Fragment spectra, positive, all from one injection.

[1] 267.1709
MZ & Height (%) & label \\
57.0719 & 2 &  \\
80.9744 & 5 & H2O3P+ \\
98.9846 & 100 & H4O4P+ \\
155.0464 & 19 & C4H12O4P+ \\
211.1091 & 17 & C8H20O4P+ (*OP(=O)(OCCCC)OCCCC) \\
267.1723 & 22 & precursor \\
Identity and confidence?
Tributyl phosphate, CCCCOP(=O)(OCCCC)OCCCC; C12H27O4P, [M+H]+. No standard was run. Likely class: Organic phosphoric acids and derivatives. (p = 0.92). RT = 1.0 min.
Ranked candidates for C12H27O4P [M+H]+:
  Tributyl phosphate, CCCCOP(=O)(OCCCC)OCCCC, p=0.92
  other, p=0.08

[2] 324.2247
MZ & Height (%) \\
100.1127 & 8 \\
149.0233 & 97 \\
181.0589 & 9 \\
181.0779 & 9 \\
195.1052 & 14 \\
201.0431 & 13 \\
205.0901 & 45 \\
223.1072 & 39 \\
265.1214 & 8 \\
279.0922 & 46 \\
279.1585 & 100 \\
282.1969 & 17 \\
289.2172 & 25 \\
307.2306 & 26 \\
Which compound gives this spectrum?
No confident match or formula. RT = 1.2 min

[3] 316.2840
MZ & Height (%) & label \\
57.0739 & 2 &  \\
71.0873 & 2 &  \\
81.0709 & 3 &  \\
95.0871 & 3 &  \\
97.1012 & 3 &  \\
111.1150 & 2 &  \\
179.1404 & 2 &  \\
235.2404 & 3 &  \\
245.2245 & 8 &  \\
253.2529 & 6 & C17H33O+ loss of CH5NO2 \\
263.2358 & 11 & C18H31O+ loss of 2 H2O + NH3 \\
281.2478 & 100 & C18H33O2+ loss of H2O + NH3 \\
299.2581 & 36 & C18H35O3+ loss of NH3 \\
316.2855 & 6 & precursor \\
Annotation?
Composition C18H38NO3+; not identified further. (p = 1.00). RT = 1.0 min

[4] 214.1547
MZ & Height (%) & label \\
77.0386 & 7 & C6H5+ \\
81.0760 & 6 &  \\
85.0406 & 14 & C3H5N2O+ \\
85.0876 & 3 &  \\
88.1169 & 2 &  \\
112.0365 & 2 &  \\
113.0363 & 29 &  \\
127.0868 & 32 & C6H11N2O+ loss of C4H9NO \\
129.0641 & 2 &  \\
130.0739 & 3 &  \\
155.0828 & 33 & C7H11N2O2+ loss of C3H9N \\
172.1424 & 3 &  \\
197.1296 & 78 & C10H17N2O2+ loss of NH3 \\
214.1557 & 100 & precursor \\
Annotation?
C10H20N3O2+; most likely C10H19N3O2 as [M+H]+. No structure assigned. (p = 0.81). RT = 1.3 min

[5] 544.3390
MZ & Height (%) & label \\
86.0972 & 1 & C5H12N+ \\
104.1078 & 5 & C5H14NO+ \\
124.9998 & 1 & C2H6O4P+ \\
184.0738 & 24 & C5H15NO4P+ \\
258.1099 & 1 &  \\
485.2571 & 2 &  \\
526.3298 & 12 & C28H49NO6P+ loss of H2O \\
542.6030 & 1 &  \\
544.3390 & 100 & precursor \\
Which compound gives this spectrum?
Fragments are those of a lysophosphatidylcholine. Mass fits LPC 20:4, C28H50NO7P, as [M+H]+. RT = 1.4 min

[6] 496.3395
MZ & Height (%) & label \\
60.0839 & 2 &  \\
71.0757 & 1 &  \\
86.0982 & 6 &  \\
104.1080 & 21 & C5H14NO+ \\
125.0005 & 9 & C2H6O4P+ \\
163.0158 & 1 &  \\
166.0633 & 4 & C5H13NO3P+ \\
184.0730 & 65 & C5H15NO4P+ \\
258.1106 & 5 & C8H21NO6P+ \\
313.2745 & 12 & C19H37O3+ \\
419.2559 & 5 & C21H40O6P+ loss of C3H11NO \\
478.3287 & 65 & C24H49NO6P+ loss of H2O \\
494.7614 & 5 &  \\
496.3382 & 100 & precursor \\
Annotation?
Lipid: LPC 16:0 (C24H50NO7P, [M+H]+). Branching and the place of the chain on the backbone are not determined. RT = 1.6 min

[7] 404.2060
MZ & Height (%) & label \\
69.0358 & 7 &  \\
93.0710 & 8 & C7H9+ \\
105.0705 & 77 & C8H9+ \\
111.0443 & 4 & C6H7O2+ \\
119.0493 & 4 & C8H7O+ \\
121.0651 & 62 & C8H9O+ \\
129.0543 & 10 & C6H9O3+ \\
147.0651 & 14 & C6H11O4+ \\
263.0902 & 3 &  \\
267.1221 & 35 & C14H19O5+ \\
281.1021 & 8 & C14H17O6+ \\
369.1685 & 9 & C22H25O5+ loss of H2O + NH3 \\
387.1790 & 100 & C22H27O6+ loss of NH3 \\
404.2053 & 38 & precursor \\
Best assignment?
C22H30NO6+; most likely C22H26O6 as [M+NH4]+. No structure assigned. (p = 0.99). RT = 0.5 min.
Ranked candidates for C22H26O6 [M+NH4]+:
  Cc1ccc(C2OC3COC(c4ccc(C)cc4)OC3C(C(O)CO)O2)cc1, p=0.47
  Cc1cccc(C2OC3COC(c4cccc(C)c4)OC3C(C(O)CO)O2)c1, p=0.06
  Cc1ccccc1C1OC2COC(c3ccccc3C)OC2C(C(O)CO)O1, p=0.05
  Cc1ccc(C2OCC(C3OC(c4ccc(C)cc4)OC3C(O)CO)O2)cc1, p=0.04
  other, p=0.38

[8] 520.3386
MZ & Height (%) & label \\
60.0837 & 1 &  \\
86.0983 & 2 &  \\
104.1080 & 9 & C5H14NO+ \\
125.0005 & 3 & C2H6O4P+ \\
166.0636 & 1 &  \\
184.0734 & 57 & C5H15NO4P+ \\
258.1103 & 1 &  \\
337.2741 & 2 &  \\
443.2569 & 1 &  \\
502.3288 & 20 & C26H49NO6P+ loss of H2O \\
518.6805 & 1 &  \\
520.3378 & 100 & precursor \\
Best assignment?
Fragments are those of a lysophosphatidylcholine. Mass fits LPC 18:2, C26H50NO7P, as [M+H]+. RT = 1.2 min

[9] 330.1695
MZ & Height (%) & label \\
65.0409 & 1 &  \\
91.0554 & 64 & C7H7+ \\
121.0283 & 2 &  \\
149.0237 & 100 & C8H5O3+ \\
205.0867 & 33 & C12H13O3+ \\
239.0712 & 6 &  \\
289.1548 & 5 &  \\
313.1441 & 56 & C19H21O4+ loss of NH3 \\
330.1696 & 3 & precursor \\
What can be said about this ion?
[M+NH4]+ of C19H20O4: Benzyl butyl phthalate, CCCCOC(=O)c1ccccc1C(=O)OCc1ccccc1, or an isomer much like it. Likely class: Benzene and substituted derivatives. (p = 0.99). RT = 1.0 min.
Ranked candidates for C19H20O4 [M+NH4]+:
  Benzyl butyl phthalate, CCCCOC(=O)c1ccccc1C(=O)OCc1ccccc1, p=0.99
  other, p=0.01

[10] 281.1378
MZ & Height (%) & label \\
69.0354 & 15 &  \\
83.0509 & 4 &  \\
85.0304 & 4 &  \\
91.0548 & 7 & C7H7+ \\
105.0699 & 3 &  \\
107.0861 & 29 & C8H11+ \\
111.0443 & 3 &  \\
119.0846 & 5 & C9H11+ \\
129.0539 & 8 & C6H9O3+ \\
133.0650 & 7 & C9H9O+ \\
135.0800 & 100 & C9H11O+ \\
147.0642 & 14 & C6H11O4+ \\
239.1464 & 3 &  \\
281.1371 & 82 & precursor \\
Which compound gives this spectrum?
Composition C15H21O5+; not identified further. (p = 0.99). RT = 0.5 min

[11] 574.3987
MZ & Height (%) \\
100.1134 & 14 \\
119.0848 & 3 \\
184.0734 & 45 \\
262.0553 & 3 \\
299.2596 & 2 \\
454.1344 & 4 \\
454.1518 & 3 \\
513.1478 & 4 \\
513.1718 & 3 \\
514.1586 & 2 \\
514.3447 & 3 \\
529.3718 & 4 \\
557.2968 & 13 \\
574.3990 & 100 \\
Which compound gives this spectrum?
No confident match or formula. RT = 1.4 min

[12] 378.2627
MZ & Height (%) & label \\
55.0577 & 3 &  \\
83.0866 & 10 & C6H11+ \\
100.1130 & 100 & C6H14N+ \\
201.0451 & 1 &  \\
256.9632 & 3 &  \\
257.9661 & 3 &  \\
279.0938 & 10 &  \\
378.2629 & 67 & precursor \\
Which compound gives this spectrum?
C22H36NO4+; most likely C22H35NO4 as [M+H]+. No structure assigned. (p = 0.94). RT = 1.1 min

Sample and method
Species: Homo sapiens
Study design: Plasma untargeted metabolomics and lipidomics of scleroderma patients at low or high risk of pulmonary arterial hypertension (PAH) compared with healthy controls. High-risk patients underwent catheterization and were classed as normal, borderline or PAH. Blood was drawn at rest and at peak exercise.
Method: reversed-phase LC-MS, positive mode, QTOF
Clinical group: healthy control
Treatment: rest
Material: plasma
Dataset: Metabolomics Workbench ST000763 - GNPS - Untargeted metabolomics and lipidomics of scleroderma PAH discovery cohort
